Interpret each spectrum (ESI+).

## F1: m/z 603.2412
strong (>30%): 603.241 [precursor]
medium (5-30%): 529.240 [C27H38NaO9+ (C2H2O3 lost)] 557.235
weak (<5%): 69.033 [C4H5O+] 69.037 109.027 [C4H6NaO2+] 152.045 249.110 [C12H18NaO4+] 343.151 [C18H24NaO5+] 483.234 493.219 511.230 [C27H36NaO8+ (C2H4O4 lost)] 513.204 530.245 539.229 541.242 [C28H38NaO9+ (CH2O3 lost)] 559.252 [C28H40NaO10+ (CO2 lost)] 585.227
Assignment: Likely formula C29H40O12 ([M+Na]+, ion C29H40NaO12+). Confidence 0.99. Collision energy 27.5.
Ranked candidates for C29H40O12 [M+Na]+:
0.08 CC1CC(C(O)C(C)C2C3C4(O)OC5(CCC23C)C(C4=O)C(O)CC2C(C)(C)OC3C(O)C(=O)OC32C5O)OC1=O (in silico)
0.04 CC1CC(C(O)C(C)C2C3C4(O)OC5(CCC23C)C(O)C23OC(=O)C(O)C2OC(C)(C)C3CCC5(O)C4=O)OC1=O (in silico)
0.88 not listed

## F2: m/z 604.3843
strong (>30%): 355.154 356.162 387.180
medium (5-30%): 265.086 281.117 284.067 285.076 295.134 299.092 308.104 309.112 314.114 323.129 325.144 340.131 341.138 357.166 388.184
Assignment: Unassigned. Collision energy 27.5.

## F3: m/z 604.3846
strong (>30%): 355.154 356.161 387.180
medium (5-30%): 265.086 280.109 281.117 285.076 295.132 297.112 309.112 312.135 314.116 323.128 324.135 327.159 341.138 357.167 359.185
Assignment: Not annotated. Collision energy 27.5.

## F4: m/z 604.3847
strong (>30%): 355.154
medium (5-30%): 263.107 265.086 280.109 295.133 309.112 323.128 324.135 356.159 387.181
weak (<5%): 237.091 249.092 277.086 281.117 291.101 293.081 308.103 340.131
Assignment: Unassigned. Collision energy 27.5.

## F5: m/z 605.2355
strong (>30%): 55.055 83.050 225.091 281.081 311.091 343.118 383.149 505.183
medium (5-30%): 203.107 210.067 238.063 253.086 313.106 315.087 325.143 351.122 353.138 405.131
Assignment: No annotation. Collision energy 27.5.

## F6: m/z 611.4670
strong (>30%): 67.055 [C5H7+] 79.055 [C6H7+] 81.071 [C6H9+] 93.070 [C7H9+] 95.086 [C7H11+] 105.070 [C8H9+] 611.467 [precursor]
medium (5-30%): 55.055 [C4H7+] 69.071 [C5H9+] 91.055 [C7H7+] 107.086 [C8H11+] 119.086 [C9H11+] 121.101 [C9H13+] 131.086 [C10H11+] 133.101 [C10H13+] 145.101 [C11H13+] 147.117 [C11H15+] 159.117 [C12H15+]
Assignment: Ion formula C39H63O5+; adduct and structure open. Confidence 0.99. Collision energy 27.5.

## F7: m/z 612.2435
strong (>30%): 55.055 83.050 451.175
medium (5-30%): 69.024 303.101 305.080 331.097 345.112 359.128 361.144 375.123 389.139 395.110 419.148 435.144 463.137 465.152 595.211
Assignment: Not annotated. Collision energy 27.5.

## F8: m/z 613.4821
strong (>30%): 67.055 [C5H7+] 81.071 [C6H9+] 93.070 [C7H9+] 95.086 [C7H11+] 105.070 [C8H9+] 613.483 [precursor]
medium (5-30%): 55.055 [C4H7+] 69.071 [C5H9+] 79.055 [C6H7+] 91.055 [C7H7+] 107.086 [C8H11+] 109.102 [C8H13+] 119.086 [C9H11+] 121.101 [C9H13+] 131.085 [C10H11+] 133.101 [C10H13+] 145.101 [C11H13+] 159.117 [C12H15+]
Assignment: Likely formula C39H64O5 ([M+H]+, ion C39H65O5+). Class: Glycerolipids. Confidence 0.97. Collision energy 27.5.

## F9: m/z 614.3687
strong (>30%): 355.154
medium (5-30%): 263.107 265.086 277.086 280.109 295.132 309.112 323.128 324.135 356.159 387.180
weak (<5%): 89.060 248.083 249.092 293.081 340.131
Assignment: Unassigned. Collision energy 27.5.

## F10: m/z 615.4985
strong (>30%): 67.055 [C5H7+] 81.071 [C6H9+] 93.070 [C7H9+] 95.086 [C7H11+] 615.497 [precursor]
medium (5-30%): 55.055 [C4H7+] 69.071 [C5H9+] 79.055 [C6H7+] 91.055 [C7H7+] 105.070 [C8H9+] 107.086 [C8H11+] 109.101 [C8H13+] 119.086 [C9H11+] 121.102 [C9H13+] 131.086 [C10H11+] 133.101 [C10H13+] 337.273 [C21H37O3+] 597.484
Assignment: Likely formula C39H66O5 ([M+H]+, ion C39H67O5+). Class: Glycerolipids. Confidence 0.95. Collision energy 27.5.

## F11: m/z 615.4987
strong (>30%): 67.055 [C5H7+] 81.071 [C6H9+] 93.070 [C7H9+] 95.086 [C7H11+] 133.101 [C10H13+] 615.498 [precursor]
medium (5-30%): 55.055 [C4H7+] 69.071 [C5H9+] 79.055 [C6H7+] 91.055 [C7H7+] 105.070 [C8H9+] 107.086 [C8H11+] 109.102 [C8H13+] 119.086 [C9H11+] 121.102 [C9H13+] 131.086 [C10H11+] 145.101 [C11H13+] 597.490 [C39H65O4+ (H2O lost)]
Assignment: Likely formula C39H66O5 ([M+H]+, ion C39H67O5+). Class: Glycerolipids. Confidence 0.94. Collision energy 27.5.

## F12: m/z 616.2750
strong (>30%): 293.081 [C18H13O4+] 355.118 [C20H19O6+] 357.133 [C20H21O6+]
medium (5-30%): 83.050 [C5H7O+] 250.063 265.086 [C17H13O3+] 267.101 [C17H15O3+] 280.074 295.060 [C17H11O5+] 295.097 [C18H15O4+] 315.087 [C17H15O6+] 323.092 [C19H15O5+] 325.107 [C19H17O5+] 327.086 [C18H15O6+] 329.102 [C18H17O6+] 342.109 367.118 [C21H19O6+] 399.143
Assignment: Likely formula C32H38O11 ([M+NH4]+, ion C32H42NO11+). Confidence 0.97. Collision energy 27.5.

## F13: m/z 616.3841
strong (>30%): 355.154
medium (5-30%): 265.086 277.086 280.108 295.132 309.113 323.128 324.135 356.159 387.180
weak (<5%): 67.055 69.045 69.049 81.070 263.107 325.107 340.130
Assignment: Not annotated. Collision energy 27.5.

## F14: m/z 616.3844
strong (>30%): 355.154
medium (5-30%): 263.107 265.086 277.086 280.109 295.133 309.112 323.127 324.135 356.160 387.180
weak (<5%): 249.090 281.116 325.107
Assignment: Unassigned. Collision energy 27.5.

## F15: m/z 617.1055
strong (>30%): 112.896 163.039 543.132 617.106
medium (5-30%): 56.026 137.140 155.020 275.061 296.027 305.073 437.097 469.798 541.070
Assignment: Not annotated. Collision energy 27.5.

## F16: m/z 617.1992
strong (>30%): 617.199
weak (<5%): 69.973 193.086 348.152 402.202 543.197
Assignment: Unassigned. Collision energy 27.5.

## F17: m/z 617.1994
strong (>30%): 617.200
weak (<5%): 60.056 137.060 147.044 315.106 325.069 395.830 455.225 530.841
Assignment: No annotation. Collision energy 27.5.

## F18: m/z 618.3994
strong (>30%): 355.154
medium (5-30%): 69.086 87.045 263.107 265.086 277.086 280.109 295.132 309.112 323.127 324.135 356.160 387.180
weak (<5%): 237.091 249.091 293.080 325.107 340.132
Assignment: Not annotated. Collision energy 27.5.

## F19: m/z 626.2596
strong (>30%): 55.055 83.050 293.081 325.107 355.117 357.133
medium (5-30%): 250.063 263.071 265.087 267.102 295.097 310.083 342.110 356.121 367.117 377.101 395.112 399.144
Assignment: Unknown. Collision energy 27.5.

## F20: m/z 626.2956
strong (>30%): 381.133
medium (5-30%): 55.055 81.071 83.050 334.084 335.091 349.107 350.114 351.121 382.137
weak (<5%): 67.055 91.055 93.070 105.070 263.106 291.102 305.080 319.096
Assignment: Unassigned. Collision energy 27.5.

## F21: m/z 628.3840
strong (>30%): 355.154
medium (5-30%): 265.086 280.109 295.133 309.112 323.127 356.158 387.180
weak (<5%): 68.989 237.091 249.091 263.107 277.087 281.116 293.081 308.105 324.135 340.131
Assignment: Unknown. Collision energy 27.5.

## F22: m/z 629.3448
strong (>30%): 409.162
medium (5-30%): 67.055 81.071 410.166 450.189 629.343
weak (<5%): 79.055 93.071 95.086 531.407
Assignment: Not annotated. Collision energy 27.5.

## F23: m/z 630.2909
strong (>30%): 55.055 [C4H7+] 81.071 [C6H9+] 83.050 [C5H7O+] 137.060 [C8H9O2+] 435.180 [C26H27O6+]
medium (5-30%): 79.055 [C6H7+] 109.065 [C7H9O+] 325.143 389.174 417.170 436.184 453.191 [C26H29O7+] 471.201 [C26H31O8+] 477.191 495.202 [C28H31O8+]
weak (<5%): 69.034 [C4H5O+] 281.116 393.169 [C24H25O5+]
Assignment: Likely formula C33H40O11 ([M+NH4]+, ion C33H44NO11+). Confidence 0.98. Collision energy 27.5.

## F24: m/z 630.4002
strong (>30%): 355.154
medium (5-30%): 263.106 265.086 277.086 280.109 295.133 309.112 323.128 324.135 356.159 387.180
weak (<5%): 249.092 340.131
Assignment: No annotation. Collision energy 27.5.

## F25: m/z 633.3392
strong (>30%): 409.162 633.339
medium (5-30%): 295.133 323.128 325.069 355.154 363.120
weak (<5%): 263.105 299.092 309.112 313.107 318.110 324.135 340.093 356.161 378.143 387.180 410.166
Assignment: No confident match or formula. Collision energy 27.5.

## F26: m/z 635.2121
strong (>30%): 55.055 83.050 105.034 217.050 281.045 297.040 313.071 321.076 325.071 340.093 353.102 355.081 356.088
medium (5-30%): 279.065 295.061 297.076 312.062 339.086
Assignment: No confident match or formula. Collision energy 27.5.

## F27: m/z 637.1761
strong (>30%): 287.055 [C15H11O6+]
medium (5-30%): 69.034 [C4H5O+] 83.050 [C5H7O+] 111.044 [C6H7O2+] 129.055 [C6H9O3+] 189.076 [C8H13O5+] 288.058
weak (<5%): 85.029 [C4H5O2+]
Assignment: Ion formula C29H33O16+; adduct and structure open. Class: Flavonoids. Confidence 0.99. Collision energy 27.5.

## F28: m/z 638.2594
strong (>30%): 355.117 [C20H19O6+]
medium (5-30%): 149.023 [C8H5O3+] 222.068 237.091 [C16H13O2+] 250.062 265.086 [C17H13O3+] 267.101 [C17H15O3+] 293.081 [C18H13O4+] 295.096 309.075 315.086 [C17H15O6+] 323.091 [C19H15O5+] 325.107 [C19H17O5+] 329.102 [C18H17O6+] 342.110 [C19H18O6+•] 356.122 357.133 [C20H21O6+] 399.144 [C22H23O7+]
Assignment: Likely formula C34H36O11 ([M+NH4]+, ion C34H40NO11+). Class: Tannins. Confidence 0.96. Collision energy 27.5.

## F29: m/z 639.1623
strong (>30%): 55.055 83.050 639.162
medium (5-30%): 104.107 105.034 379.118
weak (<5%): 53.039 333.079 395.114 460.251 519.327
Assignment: Unassigned. Collision energy 27.5.

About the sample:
Organism listed for the study: Schisandra chinensis
Mass spectrometer: Q Exactive
Study: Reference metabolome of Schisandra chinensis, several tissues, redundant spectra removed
